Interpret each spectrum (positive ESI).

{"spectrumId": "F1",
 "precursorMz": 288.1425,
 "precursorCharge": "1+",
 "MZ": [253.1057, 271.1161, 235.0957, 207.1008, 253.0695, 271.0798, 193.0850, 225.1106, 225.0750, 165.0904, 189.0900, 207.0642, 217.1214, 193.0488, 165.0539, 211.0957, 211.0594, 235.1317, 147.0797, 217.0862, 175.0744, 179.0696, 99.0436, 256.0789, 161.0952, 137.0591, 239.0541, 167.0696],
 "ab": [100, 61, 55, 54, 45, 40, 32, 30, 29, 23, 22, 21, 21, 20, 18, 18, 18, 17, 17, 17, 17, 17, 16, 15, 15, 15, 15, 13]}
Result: C13H22NO6+; most likely C13H18O6 as [M+NH4]+. No structure assigned. Estimated probability 0.99. tR 3.1 min.
Fragment ions: m/z 99.0436 C5H7O2+ | m/z 137.0591 C8H9O2+ | m/z 147.0797 C10H11O+ | m/z 161.0952 C11H13O+ | m/z 165.0904 C10H13O2+ | m/z 167.0696 C9H11O3+ | m/z 175.0744 C11H11O2+ | m/z 179.0696 C10H11O3+ | m/z 189.0900 C12H13O2+ (CH9NO4 lost) | m/z 193.0488 C10H9O4+ (C3H13NO2 lost) | m/z 193.0850 C11H13O3+ (C2H9NO3 lost) | m/z 207.0642 C11H11O4+ (C2H11NO2 lost) | m/z 207.1008 C12H15O3+ (CH7NO3 lost) | m/z 211.0594 C10H11O5+ (C3H11NO lost) | m/z 211.0957 C11H15O4+ (C2H7NO2 lost) | m/z 225.0750 C11H13O5+ (C2H9NO lost) | m/z 225.1106 C12H17O4+ (CH5NO2 lost) | m/z 235.0957 C13H15O4+ (2 H2O + NH3 lost) | m/z 253.1057 C13H17O5+ (H2O + NH3 lost) | m/z 271.1161 C13H19O6+ (NH3 lost)

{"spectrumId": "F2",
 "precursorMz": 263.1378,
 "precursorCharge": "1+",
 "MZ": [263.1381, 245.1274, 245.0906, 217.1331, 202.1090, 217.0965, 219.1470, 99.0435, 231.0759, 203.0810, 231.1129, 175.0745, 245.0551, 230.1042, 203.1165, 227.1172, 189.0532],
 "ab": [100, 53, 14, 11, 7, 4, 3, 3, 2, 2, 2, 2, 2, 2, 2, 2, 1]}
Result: The ion is C14H19N2O3+. Estimated probability 1.00. tR 2.7 min.
Fragment ions: m/z 99.0435 C5H7O2+ | m/z 202.1090 C12H14N2O+• | m/z 203.0810 C11H11N2O2+ (C3H8O lost) | m/z 217.0965 C12H13N2O2+ (C2H6O lost) | m/z 217.1331 C13H17N2O+ (CH2O2 lost) | m/z 245.1274 C14H17N2O2+ (H2O lost) | m/z 263.1381 precursor

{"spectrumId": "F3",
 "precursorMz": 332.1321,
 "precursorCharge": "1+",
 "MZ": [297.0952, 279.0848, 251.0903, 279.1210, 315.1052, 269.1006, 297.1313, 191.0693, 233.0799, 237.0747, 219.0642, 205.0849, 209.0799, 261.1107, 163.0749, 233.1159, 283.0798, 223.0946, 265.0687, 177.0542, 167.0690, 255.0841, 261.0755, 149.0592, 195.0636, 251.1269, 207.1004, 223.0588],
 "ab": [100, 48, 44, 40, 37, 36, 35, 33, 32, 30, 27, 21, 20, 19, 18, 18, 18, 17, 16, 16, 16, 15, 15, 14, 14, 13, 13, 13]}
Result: C14H22NO8+; most likely C14H18O8 as [M+NH4]+. No structure assigned. Estimated probability 0.90. tR 3.0 min.
Fragment ions: m/z 149.0592 C9H9O2+ | m/z 163.0749 C10H11O2+ | m/z 167.0690 C9H11O3+ | m/z 177.0542 C10H9O3+ | m/z 191.0693 C11H11O3+ | m/z 195.0636 C10H11O4+ | m/z 205.0849 C12H13O3+ | m/z 207.1004 C12H15O3+ | m/z 209.0799 C11H13O4+ | m/z 219.0642 C12H11O4+ | m/z 223.0588 C11H11O5+ | m/z 233.0799 C13H13O4+ (CH9NO4 lost) | m/z 237.0747 C12H13O5+ (C2H9NO3 lost) | m/z 251.0903 C13H15O5+ (CH7NO3 lost) | m/z 261.0755 C14H13O5+ (H9NO3 lost) | m/z 265.0687 C13H13O6+ (CH9NO2 lost) | m/z 269.1006 C13H17O6+ (CH5NO2 lost) | m/z 279.0848 C14H15O6+ (2 H2O + NH3 lost) | m/z 283.0798 C13H15O7+ (CH7NO lost) | m/z 297.0952 C14H17O7+ (H2O + NH3 lost) | m/z 315.1052 C14H19O8+ (NH3 lost)

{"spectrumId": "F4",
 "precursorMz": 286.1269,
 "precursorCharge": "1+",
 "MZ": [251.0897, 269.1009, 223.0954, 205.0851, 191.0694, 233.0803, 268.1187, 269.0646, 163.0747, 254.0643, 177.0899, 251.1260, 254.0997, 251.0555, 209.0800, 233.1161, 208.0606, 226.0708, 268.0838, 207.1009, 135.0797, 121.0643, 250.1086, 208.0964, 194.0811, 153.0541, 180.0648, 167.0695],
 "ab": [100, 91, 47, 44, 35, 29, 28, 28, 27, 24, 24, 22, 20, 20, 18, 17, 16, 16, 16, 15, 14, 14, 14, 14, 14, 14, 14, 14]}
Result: The ion is C13H20NO6+. Estimated probability 1.00. tR 2.7 min.
Fragment ions: m/z 121.0643 C8H9O+ | m/z 135.0797 C9H11O+ | m/z 153.0541 C8H9O3+ | m/z 163.0747 C10H11O2+ | m/z 167.0695 C9H11O3+ | m/z 177.0899 C11H13O2+ | m/z 180.0648 C9H10NO3+ | m/z 191.0694 C11H11O3+ (C2H9NO3 lost) | m/z 194.0811 C10H12NO3+ (C3H8O3 lost) | m/z 205.0851 C12H13O3+ (CH7NO3 lost) | m/z 207.1009 C12H15O3+ (CH5NO3 lost) | m/z 208.0964 C11H14NO3+ (C2H6O3 lost) | m/z 209.0800 C11H13O4+ (C2H7NO2 lost) | m/z 223.0954 C12H15O4+ (CH5NO2 lost) | m/z 226.0708 C10H12NO5+ (C3H8O lost) | m/z 233.0803 C13H13O4+ (2 H2O + NH3 lost) | m/z 251.0897 C13H15O5+ (H2O + NH3 lost) | m/z 269.1009 C13H17O6+ (NH3 lost)

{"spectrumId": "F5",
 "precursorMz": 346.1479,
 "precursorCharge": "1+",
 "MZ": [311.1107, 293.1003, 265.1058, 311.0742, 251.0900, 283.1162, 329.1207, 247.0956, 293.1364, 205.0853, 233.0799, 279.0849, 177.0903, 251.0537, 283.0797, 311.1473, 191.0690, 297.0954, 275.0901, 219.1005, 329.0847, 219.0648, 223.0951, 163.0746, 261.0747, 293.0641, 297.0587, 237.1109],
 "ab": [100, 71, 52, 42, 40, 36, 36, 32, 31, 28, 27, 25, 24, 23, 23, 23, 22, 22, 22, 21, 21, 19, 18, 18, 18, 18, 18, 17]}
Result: C15H24NO8+; most likely C15H20O8 as [M+NH4]+. No structure assigned. Estimated probability 0.95. tR 3.3 min.
Fragment ions: m/z 163.0746 C10H11O2+ | m/z 177.0903 C11H13O2+ | m/z 205.0853 C12H13O3+ | m/z 219.0648 C12H11O4+ | m/z 219.1005 C13H15O3+ | m/z 223.0951 C12H15O4+ | m/z 233.0799 C13H13O4+ | m/z 237.1109 C13H17O4+ | m/z 247.0956 C14H15O4+ (CH9NO4 lost) | m/z 251.0537 C12H11O6+ (C3H13NO2 lost) | m/z 251.0900 C13H15O5+ (C2H9NO3 lost) | m/z 261.0747 C14H13O5+ (CH11NO3 lost) | m/z 265.1058 C14H17O5+ (CH7NO3 lost) | m/z 275.0901 C15H15O5+ (H9NO3 lost) | m/z 279.0849 C14H15O6+ (CH9NO2 lost) | m/z 283.0797 C13H15O7+ (C2H9NO lost) | m/z 283.1162 C14H19O6+ (CH5NO2 lost) | m/z 293.1003 C15H17O6+ (2 H2O + NH3 lost) | m/z 297.0954 C14H17O7+ (CH7NO lost) | m/z 311.1107 C15H19O7+ (H2O + NH3 lost) | m/z 329.1207 C15H21O8+ (NH3 lost)

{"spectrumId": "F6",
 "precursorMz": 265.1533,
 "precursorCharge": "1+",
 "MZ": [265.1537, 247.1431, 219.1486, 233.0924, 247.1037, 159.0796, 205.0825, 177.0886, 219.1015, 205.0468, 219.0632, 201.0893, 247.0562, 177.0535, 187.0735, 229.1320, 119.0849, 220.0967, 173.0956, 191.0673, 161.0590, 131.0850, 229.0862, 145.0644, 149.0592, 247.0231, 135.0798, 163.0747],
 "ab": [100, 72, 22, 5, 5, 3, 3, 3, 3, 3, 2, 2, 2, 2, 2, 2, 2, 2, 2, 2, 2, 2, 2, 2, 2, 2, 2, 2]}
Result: The ion is C14H21N2O3+. Estimated probability 1.00. tR 3.1 min.
Fragment ions: m/z 159.0796 C11H11O+ | m/z 219.1486 C13H19N2O+ (CH2O2 lost) | m/z 247.1431 C14H19N2O2+ (H2O lost) | m/z 265.1537 precursor

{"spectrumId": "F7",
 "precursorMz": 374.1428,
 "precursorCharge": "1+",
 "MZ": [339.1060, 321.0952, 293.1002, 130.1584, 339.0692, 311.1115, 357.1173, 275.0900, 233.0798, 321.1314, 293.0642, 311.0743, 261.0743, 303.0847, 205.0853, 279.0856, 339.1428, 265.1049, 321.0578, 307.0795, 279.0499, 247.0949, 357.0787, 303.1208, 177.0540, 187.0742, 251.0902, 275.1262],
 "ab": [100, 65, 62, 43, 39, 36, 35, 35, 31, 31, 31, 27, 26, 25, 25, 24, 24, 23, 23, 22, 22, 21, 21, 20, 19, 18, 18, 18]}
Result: The ion is C16H24NO9+. Estimated probability 0.99. tR 2.9 min.
Fragment ions: m/z 177.0540 C10H9O3+ | m/z 187.0742 C12H11O2+ | m/z 205.0853 C12H13O3+ | m/z 233.0798 C13H13O4+ | m/z 247.0949 C14H15O4+ | m/z 251.0902 C13H15O5+ | m/z 261.0743 C14H13O5+ | m/z 275.0900 C15H15O5+ (CH9NO4 lost) | m/z 279.0856 C14H15O6+ (C2H9NO3 lost) | m/z 293.0642 C14H13O7+ (C2H11NO2 lost) | m/z 293.1002 C15H17O6+ (CH7NO3 lost) | m/z 303.0847 C16H15O6+ (H9NO3 lost) | m/z 307.0795 C15H15O7+ (CH9NO2 lost) | m/z 311.0743 C14H15O8+ (C2H9NO lost) | m/z 311.1115 C15H19O7+ (CH5NO2 lost) | m/z 321.0952 C16H17O7+ (2 H2O + NH3 lost) | m/z 339.1060 C16H19O8+ (H2O + NH3 lost) | m/z 357.1173 C16H21O9+ (NH3 lost)

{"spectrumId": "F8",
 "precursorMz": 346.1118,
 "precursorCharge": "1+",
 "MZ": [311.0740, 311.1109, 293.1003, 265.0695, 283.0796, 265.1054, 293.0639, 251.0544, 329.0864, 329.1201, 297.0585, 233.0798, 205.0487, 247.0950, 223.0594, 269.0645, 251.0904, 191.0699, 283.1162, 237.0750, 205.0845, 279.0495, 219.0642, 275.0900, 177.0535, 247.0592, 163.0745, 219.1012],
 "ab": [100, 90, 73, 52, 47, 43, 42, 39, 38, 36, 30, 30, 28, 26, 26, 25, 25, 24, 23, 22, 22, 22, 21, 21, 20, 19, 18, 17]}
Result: C14H20NO9+; most likely C14H16O9 as [M+NH4]+. No structure assigned. Estimated probability 0.96. tR 2.6 min.
Fragment ions: m/z 163.0745 C10H11O2+ | m/z 177.0535 C10H9O3+ | m/z 191.0699 C11H11O3+ | m/z 205.0487 C11H9O4+ | m/z 205.0845 C12H13O3+ | m/z 219.0642 C12H11O4+ | m/z 219.1012 C13H15O3+ | m/z 223.0594 C11H11O5+ | m/z 233.0798 C13H13O4+ | m/z 237.0750 C12H13O5+ | m/z 247.0592 C13H11O5+ (CH9NO4 lost) | m/z 251.0544 C12H11O6+ (C2H9NO3 lost) | m/z 251.0904 C13H15O5+ (CH5NO4 lost) | m/z 265.0695 C13H13O6+ (CH7NO3 lost) | m/z 269.0645 C12H13O7+ (C2H7NO2 lost) | m/z 279.0495 C13H11O7+ (CH9NO2 lost) | m/z 283.0796 C13H15O7+ (CH5NO2 lost) | m/z 293.0639 C14H13O7+ (2 H2O + NH3 lost) | m/z 297.0585 C13H13O8+ (CH7NO lost) | m/z 311.0740 C14H15O8+ (H2O + NH3 lost) | m/z 329.0864 C14H17O9+ (NH3 lost)

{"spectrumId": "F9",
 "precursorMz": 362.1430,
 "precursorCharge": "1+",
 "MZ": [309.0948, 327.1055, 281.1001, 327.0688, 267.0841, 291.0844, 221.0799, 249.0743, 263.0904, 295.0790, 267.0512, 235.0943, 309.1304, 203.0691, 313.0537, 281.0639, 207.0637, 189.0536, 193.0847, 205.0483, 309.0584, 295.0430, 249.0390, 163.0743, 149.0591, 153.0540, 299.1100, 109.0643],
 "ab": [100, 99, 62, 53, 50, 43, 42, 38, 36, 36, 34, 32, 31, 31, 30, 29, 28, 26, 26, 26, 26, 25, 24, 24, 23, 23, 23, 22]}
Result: The ion is C15H24NO9+. Estimated probability 0.99. tR 2.9 min.
Fragment ions: m/z 109.0643 C7H9O+ | m/z 149.0591 C9H9O2+ | m/z 153.0540 C8H9O3+ | m/z 163.0743 C10H11O2+ | m/z 189.0536 C11H9O3+ | m/z 193.0847 C11H13O3+ | m/z 203.0691 C12H11O3+ | m/z 221.0799 C12H13O4+ | m/z 249.0390 C12H9O6+ | m/z 249.0743 C13H13O5+ | m/z 263.0904 C14H15O5+ (CH9NO4 lost) | m/z 281.0639 C13H13O7+ (C2H11NO2 lost) | m/z 281.1001 C14H17O6+ (CH7NO3 lost) | m/z 291.0844 C15H15O6+ (H9NO3 lost) | m/z 309.0948 C15H17O7+ (2 H2O + NH3 lost) | m/z 327.1055 C15H19O8+ (H2O + NH3 lost)

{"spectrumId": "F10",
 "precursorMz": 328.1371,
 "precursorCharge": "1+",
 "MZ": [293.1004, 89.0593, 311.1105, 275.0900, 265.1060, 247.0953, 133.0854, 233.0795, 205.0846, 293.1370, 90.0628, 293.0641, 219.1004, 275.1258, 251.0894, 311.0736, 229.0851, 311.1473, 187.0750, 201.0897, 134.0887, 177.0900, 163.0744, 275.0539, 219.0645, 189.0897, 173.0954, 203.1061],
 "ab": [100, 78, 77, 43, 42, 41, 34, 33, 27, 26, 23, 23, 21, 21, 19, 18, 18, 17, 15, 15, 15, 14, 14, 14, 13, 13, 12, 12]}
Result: The ion is C15H22NO7+. Estimated probability 1.00. tR 3.3 min.
Fragment ions: m/z 89.0593 C4H9O2+ | m/z 133.0854 C6H13O3+ | m/z 163.0744 C10H11O2+ | m/z 173.0954 C12H13O+ | m/z 177.0900 C11H13O2+ | m/z 187.0750 C12H11O2+ | m/z 189.0897 C12H13O2+ | m/z 201.0897 C13H13O2+ | m/z 203.1061 C13H15O2+ | m/z 205.0846 C12H13O3+ | m/z 219.0645 C12H11O4+ | m/z 219.1004 C13H15O3+ | m/z 229.0851 C14H13O3+ (CH9NO4 lost) | m/z 233.0795 C13H13O4+ (C2H9NO3 lost) | m/z 247.0953 C14H15O4+ (CH7NO3 lost) | m/z 251.0894 C13H15O5+ (C2H7NO2 lost) | m/z 265.1060 C14H17O5+ (CH5NO2 lost) | m/z 275.0900 C15H15O5+ (2 H2O + NH3 lost) | m/z 293.1004 C15H17O6+ (H2O + NH3 lost) | m/z 311.1105 C15H19O7+ (NH3 lost)

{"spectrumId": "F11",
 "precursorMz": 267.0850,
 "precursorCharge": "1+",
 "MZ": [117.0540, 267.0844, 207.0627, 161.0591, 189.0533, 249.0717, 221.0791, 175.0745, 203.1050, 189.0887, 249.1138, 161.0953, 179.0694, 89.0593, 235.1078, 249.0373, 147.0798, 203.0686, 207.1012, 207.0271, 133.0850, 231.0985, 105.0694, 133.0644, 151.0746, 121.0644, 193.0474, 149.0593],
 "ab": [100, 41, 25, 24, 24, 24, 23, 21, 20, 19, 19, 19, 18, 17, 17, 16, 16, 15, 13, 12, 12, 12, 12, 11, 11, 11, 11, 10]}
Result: The ion is C13H15O6+. Estimated probability 1.00. tR 3.2 min.
Fragment ions: m/z 89.0593 C4H9O2+ | m/z 105.0694 C8H9+ | m/z 117.0540 C5H9O3+ | m/z 121.0644 C8H9O+ | m/z 133.0644 C9H9O+ | m/z 147.0798 C10H11O+ | m/z 149.0593 C9H9O2+ | m/z 151.0746 C9H11O2+ | m/z 161.0591 C10H9O2+ | m/z 161.0953 C11H13O+ | m/z 175.0745 C11H11O2+ (C2H4O4 lost) | m/z 179.0694 C10H11O3+ (C3H4O3 lost) | m/z 189.0533 C11H9O3+ (C2H6O3 lost) | m/z 203.0686 C12H11O3+ (CH2O2 + H2O lost) | m/z 207.0271 C10H7O5+ (C3H8O lost) | m/z 221.0791 C12H13O4+ (CH2O2 lost) | m/z 267.0844 precursor

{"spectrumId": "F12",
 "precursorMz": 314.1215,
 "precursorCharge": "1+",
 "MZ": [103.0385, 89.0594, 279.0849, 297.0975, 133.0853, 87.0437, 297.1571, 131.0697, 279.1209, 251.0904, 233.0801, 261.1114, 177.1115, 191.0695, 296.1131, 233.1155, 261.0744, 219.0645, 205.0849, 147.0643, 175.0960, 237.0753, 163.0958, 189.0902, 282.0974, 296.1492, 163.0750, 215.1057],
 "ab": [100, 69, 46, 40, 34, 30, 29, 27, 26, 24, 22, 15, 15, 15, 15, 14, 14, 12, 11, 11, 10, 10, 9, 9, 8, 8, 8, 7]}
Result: The ion is C14H20NO7+. Estimated probability 0.91. tR 2.8 min.
Fragment ions: m/z 87.0437 C4H7O2+ | m/z 89.0594 C4H9O2+ | m/z 103.0385 C4H7O3+ | m/z 131.0697 C6H11O3+ | m/z 133.0853 C6H13O3+ | m/z 147.0643 C6H11O4+ | m/z 163.0750 C10H11O2+ | m/z 163.0958 C7H15O4+ | m/z 175.0960 C8H15O4+ | m/z 177.1115 C8H17O4+ | m/z 189.0902 C12H13O2+ | m/z 191.0695 C11H11O3+ | m/z 205.0849 C12H13O3+ | m/z 219.0645 C12H11O4+ (C2H9NO3 lost) | m/z 233.0801 C13H13O4+ (CH7NO3 lost) | m/z 237.0753 C12H13O5+ (C2H7NO2 lost) | m/z 251.0904 C13H15O5+ (CH5NO2 lost) | m/z 261.0744 C14H13O5+ (2 H2O + NH3 lost) | m/z 279.0849 C14H15O6+ (H2O + NH3 lost)

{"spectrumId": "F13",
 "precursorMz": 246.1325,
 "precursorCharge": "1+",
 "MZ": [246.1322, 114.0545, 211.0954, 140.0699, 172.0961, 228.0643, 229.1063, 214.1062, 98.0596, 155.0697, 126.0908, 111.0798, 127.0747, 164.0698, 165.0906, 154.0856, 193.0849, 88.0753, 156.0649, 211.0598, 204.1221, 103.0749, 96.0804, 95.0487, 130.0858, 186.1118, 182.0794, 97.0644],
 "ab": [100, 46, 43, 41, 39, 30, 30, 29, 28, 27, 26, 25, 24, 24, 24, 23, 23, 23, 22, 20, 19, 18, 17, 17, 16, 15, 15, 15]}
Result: The ion is C11H20NO5+. Estimated probability 0.97. tR 2.9 min.
Fragment ions: m/z 88.0753 C4H10NO+ | m/z 95.0487 C6H7O+ | m/z 96.0804 C6H10N+ | m/z 97.0644 C6H9O+ | m/z 98.0596 C5H8NO+ | m/z 103.0749 C5H11O2+ | m/z 111.0798 C7H11O+ | m/z 114.0545 C5H8NO2+ | m/z 126.0908 C7H12NO+ | m/z 127.0747 C7H11O2+ | m/z 130.0858 C6H12NO2+ | m/z 140.0699 C7H10NO2+ | m/z 154.0856 C8H12NO2+ (C3H8O3 lost) | m/z 155.0697 C8H11O3+ (C3H9NO2 lost) | m/z 156.0649 C7H10NO3+ (C4H10O2 lost) | m/z 164.0698 C9H10NO2+ (C2H10O3 lost) | m/z 165.0906 C10H13O2+ (CH7NO3 lost) | m/z 172.0961 C8H14NO3+ (C3H6O2 lost) | m/z 186.1118 C9H16NO3+ (C2H4O2 lost) | m/z 193.0849 C11H13O3+ (2 H2O + NH3 lost) | m/z 204.1221 C9H18NO4+ (C2H2O lost) | m/z 211.0954 C11H15O4+ (H2O + NH3 lost) | m/z 214.1062 C10H16NO4+ (CH4O lost) | m/z 229.1063 C11H17O5+ (NH3 lost) | m/z 246.1322 precursor

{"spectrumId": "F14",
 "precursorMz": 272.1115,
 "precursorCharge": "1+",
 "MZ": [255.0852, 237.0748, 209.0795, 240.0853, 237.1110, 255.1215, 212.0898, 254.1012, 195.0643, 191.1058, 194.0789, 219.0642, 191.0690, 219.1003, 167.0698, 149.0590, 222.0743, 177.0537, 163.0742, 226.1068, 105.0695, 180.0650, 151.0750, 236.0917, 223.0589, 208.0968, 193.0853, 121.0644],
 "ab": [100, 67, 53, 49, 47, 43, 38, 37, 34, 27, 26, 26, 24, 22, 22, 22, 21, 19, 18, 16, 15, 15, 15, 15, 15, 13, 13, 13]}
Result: The ion is C12H18NO6+. Estimated probability 0.99. tR 2.8 min.
Fragment ions: m/z 105.0695 C8H9+ | m/z 121.0644 C8H9O+ | m/z 149.0590 C9H9O2+ | m/z 151.0750 C9H11O2+ | m/z 163.0742 C10H11O2+ | m/z 167.0698 C9H11O3+ | m/z 177.0537 C10H9O3+ (C2H9NO3 lost) | m/z 180.0650 C9H10NO3+ (C3H8O3 lost) | m/z 191.0690 C11H11O3+ (CH7NO3 lost) | m/z 193.0853 C11H13O3+ (CH5NO3 lost) | m/z 195.0643 C10H11O4+ (C2H7NO2 lost) | m/z 208.0968 C11H14NO3+ (CH2O2 + H2O lost) | m/z 209.0795 C11H13O4+ (CH5NO2 lost) | m/z 219.0642 C12H11O4+ (2 H2O + NH3 lost) | m/z 222.0743 C11H12NO4+ (CH6O2 lost) | m/z 223.0589 C11H11O5+ (CH7NO lost) | m/z 226.1068 C11H16NO4+ (CH2O2 lost) | m/z 236.0917 C12H14NO4+ (2 H2O lost) | m/z 237.0748 C12H13O5+ (H2O + NH3 lost) | m/z 240.0853 C11H14NO5+ (CH4O lost) | m/z 254.1012 C12H16NO5+ (H2O lost) | m/z 255.0852 C12H15O6+ (NH3 lost)

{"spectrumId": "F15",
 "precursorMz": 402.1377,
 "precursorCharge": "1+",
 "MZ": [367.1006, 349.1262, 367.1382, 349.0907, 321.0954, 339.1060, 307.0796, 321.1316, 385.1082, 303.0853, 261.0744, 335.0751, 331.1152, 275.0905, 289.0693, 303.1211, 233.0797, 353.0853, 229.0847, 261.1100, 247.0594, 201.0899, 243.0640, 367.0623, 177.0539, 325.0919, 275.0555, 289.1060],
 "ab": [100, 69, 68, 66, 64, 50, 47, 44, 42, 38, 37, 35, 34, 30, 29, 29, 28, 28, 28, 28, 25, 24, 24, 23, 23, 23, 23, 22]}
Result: C17H24NO10+; most likely C17H20O10 as [M+NH4]+. No structure assigned. Estimated probability 0.90. tR 3.2 min.
Fragment ions: m/z 177.0539 C10H9O3+ | m/z 201.0899 C13H13O2+ | m/z 229.0847 C14H13O3+ | m/z 233.0797 C13H13O4+ | m/z 243.0640 C14H11O4+ | m/z 261.0744 C14H13O5+ | m/z 275.0905 C15H15O5+ | m/z 289.0693 C15H13O6+ | m/z 289.1060 C16H17O5+ | m/z 303.0853 C16H15O6+ (CH9NO4 lost) | m/z 307.0796 C15H15O7+ (C2H9NO3 lost) | m/z 321.0954 C16H17O7+ (CH7NO3 lost) | m/z 335.0751 C16H15O8+ (CH9NO2 lost) | m/z 339.1060 C16H19O8+ (CH5NO2 lost) | m/z 349.0907 C17H17O8+ (2 H2O + NH3 lost) | m/z 353.0853 C16H17O9+ (CH7NO lost) | m/z 367.1006 C17H19O9+ (H2O + NH3 lost)

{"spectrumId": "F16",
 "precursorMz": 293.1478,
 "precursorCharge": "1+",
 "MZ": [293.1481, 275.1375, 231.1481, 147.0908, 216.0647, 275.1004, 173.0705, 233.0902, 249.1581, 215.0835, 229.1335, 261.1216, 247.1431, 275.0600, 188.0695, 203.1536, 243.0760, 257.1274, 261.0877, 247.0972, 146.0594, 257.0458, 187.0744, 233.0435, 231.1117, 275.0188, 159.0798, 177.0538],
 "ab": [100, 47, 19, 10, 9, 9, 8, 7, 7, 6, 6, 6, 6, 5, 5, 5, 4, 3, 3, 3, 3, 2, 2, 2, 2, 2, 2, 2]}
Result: C15H21N2O4+; most likely C15H20N2O4 as [M+H]+. No structure assigned. Estimated probability 0.89. tR 2.9 min.
Fragment ions: m/z 146.0594 C9H8NO+ | m/z 147.0908 C9H11N2+ | m/z 159.0798 C11H11O+ | m/z 173.0705 C10H9N2O+ | m/z 177.0538 C10H9O3+ | m/z 187.0744 C12H11O2+ | m/z 188.0695 C11H10NO2+ | m/z 203.1536 C13H19N2+ (C2H2O4 lost) | m/z 216.0647 C12H10NO3+ (C3H11NO lost) | m/z 229.1335 C14H17N2O+ (CH2O2 + H2O lost) | m/z 231.1117 C13H15N2O2+ (C2H6O2 lost) | m/z 231.1481 C14H19N2O+ (CH2O3 lost) | m/z 233.0902 C12H13N2O3+ (C3H8O lost) | m/z 247.1431 C14H19N2O2+ (CH2O2 lost) | m/z 249.1581 C14H21N2O2+ (CO2 lost) | m/z 257.1274 C15H17N2O2+ (2 H2O lost) | m/z 261.1216 C14H17N2O3+ (CH4O lost) | m/z 275.1375 C15H19N2O3+ (H2O lost) | m/z 293.1481 precursor

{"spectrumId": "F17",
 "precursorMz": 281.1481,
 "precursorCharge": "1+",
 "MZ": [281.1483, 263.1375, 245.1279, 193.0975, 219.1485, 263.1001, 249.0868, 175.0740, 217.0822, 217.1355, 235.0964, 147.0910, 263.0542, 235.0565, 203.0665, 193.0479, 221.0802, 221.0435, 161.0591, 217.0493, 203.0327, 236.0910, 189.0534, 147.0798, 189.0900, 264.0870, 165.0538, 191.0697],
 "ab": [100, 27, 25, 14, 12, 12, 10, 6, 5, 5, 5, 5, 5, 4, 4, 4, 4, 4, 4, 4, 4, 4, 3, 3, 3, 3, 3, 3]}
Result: The ion is C14H21N2O4+. Another ion of the same compound would help confirm this. Estimated probability 0.96. tR 2.6 min.
Fragment ions: m/z 147.0798 C10H11O+ | m/z 147.0910 C9H11N2+ | m/z 161.0591 C10H9O2+ | m/z 165.0538 C9H9O3+ | m/z 175.0740 C11H11O2+ | m/z 189.0534 C11H9O3+ (C3H12N2O lost) | m/z 189.0900 C12H13O2+ (C2H8N2O2 lost) | m/z 191.0697 C11H11O3+ (C3H10N2O lost) | m/z 193.0479 C10H9O4+ (C4H12N2 lost) | m/z 219.1485 C13H19N2O+ (CH2O3 lost) | m/z 221.0802 C12H13O4+ (C2H8N2 lost) | m/z 235.0964 C13H15O4+ (CH6N2 lost) | m/z 236.0910 C12H14NO4+ (C2H7N lost) | m/z 245.1279 C14H17N2O2+ (2 H2O lost) | m/z 263.1375 C14H19N2O3+ (H2O lost) | m/z 281.1483 precursor

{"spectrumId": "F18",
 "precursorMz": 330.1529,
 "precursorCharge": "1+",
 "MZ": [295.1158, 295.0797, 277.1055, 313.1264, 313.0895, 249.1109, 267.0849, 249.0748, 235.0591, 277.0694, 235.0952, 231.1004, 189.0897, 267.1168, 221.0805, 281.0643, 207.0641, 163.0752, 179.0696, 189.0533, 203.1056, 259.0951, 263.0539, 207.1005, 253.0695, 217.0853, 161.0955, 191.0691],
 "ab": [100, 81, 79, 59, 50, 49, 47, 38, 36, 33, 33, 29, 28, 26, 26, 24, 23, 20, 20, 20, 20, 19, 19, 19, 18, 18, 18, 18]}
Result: C15H24NO7+; most likely C15H20O7 as [M+NH4]+. No structure assigned. Estimated probability 0.98. tR 3.2 min.
Fragment ions: m/z 161.0955 C11H13O+ | m/z 163.0752 C10H11O2+ | m/z 179.0696 C10H11O3+ | m/z 189.0897 C12H13O2+ | m/z 203.1056 C13H15O2+ | m/z 207.1005 C12H15O3+ | m/z 217.0853 C13H13O3+ | m/z 221.0805 C12H13O4+ | m/z 231.1004 C14H15O3+ (CH9NO4 lost) | m/z 235.0591 C12H11O5+ (C3H13NO2 lost) | m/z 235.0952 C13H15O4+ (C2H9NO3 lost) | m/z 249.0748 C13H13O5+ (C2H11NO2 lost) | m/z 249.1109 C14H17O4+ (CH7NO3 lost) | m/z 253.0695 C12H13O6+ (C3H11NO lost) | m/z 259.0951 C15H15O4+ (H9NO3 lost) | m/z 267.0849 C13H15O6+ (C2H9NO lost) | m/z 277.1055 C15H17O5+ (2 H2O + NH3 lost) | m/z 295.1158 C15H19O6+ (H2O + NH3 lost) | m/z 313.1264 C15H21O7+ (NH3 lost)

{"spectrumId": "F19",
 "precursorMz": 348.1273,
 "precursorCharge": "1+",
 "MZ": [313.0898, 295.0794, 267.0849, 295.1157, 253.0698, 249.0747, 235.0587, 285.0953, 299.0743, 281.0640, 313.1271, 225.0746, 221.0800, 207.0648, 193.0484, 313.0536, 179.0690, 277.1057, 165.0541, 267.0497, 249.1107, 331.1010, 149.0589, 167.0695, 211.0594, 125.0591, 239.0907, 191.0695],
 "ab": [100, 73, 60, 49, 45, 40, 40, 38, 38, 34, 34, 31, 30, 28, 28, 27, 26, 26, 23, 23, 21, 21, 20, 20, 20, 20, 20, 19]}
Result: C14H22NO9+; most likely C14H18O9 as [M+NH4]+. No structure assigned. Estimated probability 0.98. tR 2.6 min.
Fragment ions: m/z 125.0591 C7H9O2+ | m/z 149.0589 C9H9O2+ | m/z 165.0541 C9H9O3+ | m/z 167.0695 C9H11O3+ | m/z 179.0690 C10H11O3+ | m/z 191.0695 C11H11O3+ | m/z 207.0648 C11H11O4+ | m/z 211.0594 C10H11O5+ | m/z 221.0800 C12H13O4+ | m/z 225.0746 C11H13O5+ | m/z 235.0587 C12H11O5+ | m/z 239.0907 C12H15O5+ | m/z 249.0747 C13H13O5+ (CH9NO4 lost) | m/z 253.0698 C12H13O6+ (C2H9NO3 lost) | m/z 267.0497 C12H11O7+ (C2H11NO2 lost) | m/z 267.0849 C13H15O6+ (CH7NO3 lost) | m/z 281.0640 C13H13O7+ (CH9NO2 lost) | m/z 285.0953 C13H17O7+ (CH5NO2 lost) | m/z 295.0794 C14H15O7+ (2 H2O + NH3 lost) | m/z 299.0743 C13H15O8+ (CH7NO lost) | m/z 313.0898 C14H17O8+ (H2O + NH3 lost) | m/z 331.1010 C14H19O9+ (NH3 lost)

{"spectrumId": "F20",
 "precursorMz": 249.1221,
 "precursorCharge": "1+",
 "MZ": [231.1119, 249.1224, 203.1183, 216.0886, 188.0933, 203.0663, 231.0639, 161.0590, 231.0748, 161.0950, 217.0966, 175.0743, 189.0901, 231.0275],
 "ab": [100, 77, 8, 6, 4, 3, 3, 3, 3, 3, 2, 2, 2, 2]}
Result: C13H17N2O3+; most likely C13H16N2O3 as [M+H]+. No structure assigned. Estimated probability 0.72. tR 2.9 min.
Possible structures for C13H16N2O3 [M+H]+ (probability): CC1=C(N2CC2)C(=O)C(CCO)=C(N2CC2)C1=O: 0.07 | Cc1c(CO)c2c(n1C)C(=O)C=C(N(C)C)C2=O: 0.07 | something else: 0.86
Fragment ions: m/z 231.1119 C13H15N2O2+ (H2O lost) | m/z 249.1224 precursor

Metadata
Source given for the study: environmental samples
Acquired on: Q Exactive
This injection: extract: solid phase extraction (PPL), methanol; material: soil dissolved organic matter; method: C18 reverse phase, positive mode, Q Exactive
Title: Soil DOM
